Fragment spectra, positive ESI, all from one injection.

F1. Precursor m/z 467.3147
95.086	999	C7H11+
159.117	783	C12H15+
119.086	778	C9H11+
145.101	761	C11H13+
173.133	724	C13H17+
81.070	702	C6H9+
109.101	640	C8H13+
133.101	627	C10H13+
107.085	600	C8H11+
105.070	594	C8H9+
121.101	589
413.307	569	C27H41O3+ loss of C3H2O
161.133	558	C12H17+
147.117	514	C11H15+
140.068	486
60.045	486
135.117	467	C10H15+
229.158	437	C16H21O+
175.148	427	C13H19+
131.085	426	C10H11+
187.148	423	C14H19+
201.163	409	C15H21+
226.032	399
93.070	396	C7H9+
157.101	354	C12H13+
109.065	353	C7H9O+
149.133	351	C11H17+
171.117	332	C13H15+
199.148	331	C15H19+
414.308	324
170.081	314
83.086	291	C6H11+
211.148	289	C16H19+
355.261	287	C24H35O2+
175.112	274	C12H15O+
189.127	273	C13H17O+
Annotation?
Ion formula C30H43O4+; adduct and structure open. Likely class: Prenol lipids. Confidence 1.00. RT = 4.0 min

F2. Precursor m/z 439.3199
95.086	999	C7H11+
107.086	865	C8H11+
161.132	819	C12H17+
81.070	811	C6H9+
147.117	771	C11H15+
245.190	709	C17H25O+
119.086	678	C9H11+
159.117	676	C12H15+
109.101	638	C8H13+
173.132	606	C13H17+
133.101	592	C10H13+
105.070	584	C8H9+
121.101	568
201.164	540	C15H21+
145.101	527	C11H13+
187.148	512	C14H19+
175.148	498	C13H19+
439.318	486	C29H43O3+ precursor
93.070	435	C7H9+
215.179	425	C16H23+
191.143	410	C13H19O+
149.132	401	C11H17+
135.117	342	C10H15+
203.179	314	C15H23+
411.327	308	C28H43O2+ loss of CO
163.148	305	C12H19+
131.086	300	C10H11+
165.127	291	C11H17O+
189.163	260	C14H21+
171.117	245	C13H15+
199.148	241	C15H19+
205.159	234	C14H21O+
185.132	226	C14H17+
123.117	222	C9H15+
393.316	221	C28H41O+ loss of CH2O2
179.143	216	C12H19O+
Annotation?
Ion formula C29H43O3+; adduct and structure open. Confidence 0.96. RT = 4.0 min.
Ranked candidates: 6% CC(=O)C1CCC2(C(=O)O)CCC3(C)C(CCC4C5(C)CCC(=O)C(C)(C)C5CCC43C)C12 as [M+H-H2O]+ | 4% C=C(C=O)C1CCC2(C=O)CCC3(C)C(CCC4C5(C)CCC(=O)C(C)C5CCC43C)C12 as [M+H]+ | 90% something else

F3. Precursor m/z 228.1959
95.086	999	C7H11+
109.101	671	C8H13+
175.148	653	C13H19+ loss of 2 H2O + NH3
81.070	456	C6H9+
83.086	440	C6H11+
67.055	287	C5H7+
97.101	274	C7H13+
133.101	261	C10H13+ loss of C3H13NO2
193.159	255	C13H21O+ loss of H2O + NH3
69.070	221	C5H9+
119.086	206	C9H11+
55.055	175	C4H7+
84.081	157	C5H10N+
111.080	147	C7H11O+
147.117	141	C11H15+ loss of C2H11NO2
93.070	140	C7H9+
135.117	138	C10H15+ loss of C3H11NO2
191.143	123
228.196	122	C13H26NO2+ precursor
151.148	118	C11H19+ loss of C2H7NO2
137.096	115
209.154	111
176.152	108
183.113	106
107.086	98	C8H11+
97.065	96	C6H9O+
123.117	93	C9H15+
121.101	85
96.089	84
211.169	81	C13H23O2+ loss of NH3
149.132	74	C11H17+ loss of C2H9NO2
105.070	68	C8H9+
71.049	67	C4H7O+
85.065	65	C5H9O+
57.034	62	C3H5O+
91.054	57	C7H7+
Annotation?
Ion formula C13H26NO2+; adduct and structure open. Likely class: Fatty Acyls. Confidence 1.00. RT = 4.1 min

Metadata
Sample origin: Mus musculus
Acquired on: Q Exactive
Study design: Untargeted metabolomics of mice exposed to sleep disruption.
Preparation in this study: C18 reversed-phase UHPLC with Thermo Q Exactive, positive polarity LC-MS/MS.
Treatment: sleep disruption (group not specified)
Strain: C57BL/6N
Method: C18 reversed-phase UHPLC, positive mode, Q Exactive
Title: ONR MouseStudy
Accession: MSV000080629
